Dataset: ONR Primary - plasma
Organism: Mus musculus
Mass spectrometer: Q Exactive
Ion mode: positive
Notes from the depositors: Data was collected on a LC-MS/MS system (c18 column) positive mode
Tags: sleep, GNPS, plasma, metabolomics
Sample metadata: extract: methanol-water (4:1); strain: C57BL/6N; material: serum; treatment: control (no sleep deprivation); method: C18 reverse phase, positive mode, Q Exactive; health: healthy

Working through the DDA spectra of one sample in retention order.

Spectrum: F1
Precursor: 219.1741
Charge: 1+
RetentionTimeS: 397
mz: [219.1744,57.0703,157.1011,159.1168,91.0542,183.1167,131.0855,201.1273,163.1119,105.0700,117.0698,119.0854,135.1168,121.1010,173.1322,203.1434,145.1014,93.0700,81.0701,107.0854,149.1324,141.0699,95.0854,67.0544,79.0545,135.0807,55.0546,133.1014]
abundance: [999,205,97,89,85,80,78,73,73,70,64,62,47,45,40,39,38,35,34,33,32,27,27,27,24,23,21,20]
label: ["precursor","C4H9+","C12H13+ (C3H10O lost)","C12H15+ (C3H8O lost)","C7H7+",null,"C10H11+ (C5H12O lost)",null,"C11H15O+ (C4H8 lost)","C8H9+","C9H9+","C9H11+","C10H15+ (C5H8O lost)","C9H13+ (C6H10O lost)","C13H17+ (C2H6O lost)","C14H19O+ (CH4 lost)","C11H13+ (C4H10O lost)","C7H9+","C6H9+","C8H11+","C11H17+ (C4H6O lost)",null,"C7H11+","C5H7+","C6H7+","C9H11O+ (C6H12 lost)","C4H7+","C10H13+ (C5H10O lost)"]
ID: Ion formula C15H23O+; adduct and structure open.

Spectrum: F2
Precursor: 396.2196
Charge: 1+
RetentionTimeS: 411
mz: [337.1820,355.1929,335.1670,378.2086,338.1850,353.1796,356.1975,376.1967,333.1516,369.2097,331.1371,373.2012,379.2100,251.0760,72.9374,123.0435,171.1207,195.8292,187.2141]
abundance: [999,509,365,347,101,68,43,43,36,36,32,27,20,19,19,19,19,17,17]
label: ["C19H29O3S+ (C2H5NO lost)","C19H31O4S+ (C2H3N lost)","C19H27O3S+ (C2H7NO lost)","C21H32NO3S+ (H2O lost)",null,null,null,null,null,null,null,null,null,null,null,null,null,null,null]
ID: Precursor ion composition C21H34NO4S+; no structure assigned.

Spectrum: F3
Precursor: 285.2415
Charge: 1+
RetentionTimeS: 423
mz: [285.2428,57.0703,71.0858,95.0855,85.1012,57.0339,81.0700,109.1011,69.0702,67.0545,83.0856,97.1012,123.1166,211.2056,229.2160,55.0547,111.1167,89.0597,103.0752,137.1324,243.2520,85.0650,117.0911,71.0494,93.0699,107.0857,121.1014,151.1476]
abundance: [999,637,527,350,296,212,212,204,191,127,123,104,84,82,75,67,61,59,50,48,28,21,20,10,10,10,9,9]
label: ["precursor","C4H9+","C5H11+","C7H11+","C6H13+","C3H5O+","C6H9+","C8H13+","C5H9+","C5H7+","C6H11+","C7H13+","C9H15+","C14H27O+ (C3H6O2 lost)","C14H29O2+ (C3H4O lost)","C4H7+","C8H15+",null,"C5H11O2+","C10H17+",null,"C5H9O+","C6H13O2+",null,"C7H9+",null,"C9H13+","C11H19+"]
ID: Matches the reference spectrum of MG 14:0: C17H34O4, ion [M+H-H2O]+. Compound class: monoacylglycerol.

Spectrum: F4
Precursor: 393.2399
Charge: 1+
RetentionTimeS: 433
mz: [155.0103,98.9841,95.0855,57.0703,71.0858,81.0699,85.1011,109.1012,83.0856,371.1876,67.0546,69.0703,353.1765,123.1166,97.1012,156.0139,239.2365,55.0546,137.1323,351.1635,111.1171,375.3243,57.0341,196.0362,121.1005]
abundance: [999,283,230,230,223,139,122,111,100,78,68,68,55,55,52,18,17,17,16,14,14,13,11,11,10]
label: ["C3H8O5P+","H4O4P+","C7H11+","C4H9+","C5H11+","C6H9+","C6H13+","C8H13+","C6H11+",null,"C5H7+","C5H9+",null,"C9H15+","C7H13+",null,null,null,null,null,null,null,null,null,null]
ID: Ion formula C19H38O6P+; adduct and structure open. Class: Glycerophospholipids.
Structure candidates for C19H37O6P [M+H]+, most likely first: CPA(16:0/0:0), CCCCCCCCCCCCCCCC(=O)OCC1COP(=O)(O)O1, p=0.30; not listed, p=0.70

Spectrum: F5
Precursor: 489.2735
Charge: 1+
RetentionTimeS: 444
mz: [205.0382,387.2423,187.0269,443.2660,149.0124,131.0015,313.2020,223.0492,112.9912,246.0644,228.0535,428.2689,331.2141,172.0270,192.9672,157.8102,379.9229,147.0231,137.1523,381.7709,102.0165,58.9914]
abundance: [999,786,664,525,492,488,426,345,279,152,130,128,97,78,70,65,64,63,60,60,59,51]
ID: Unassigned.
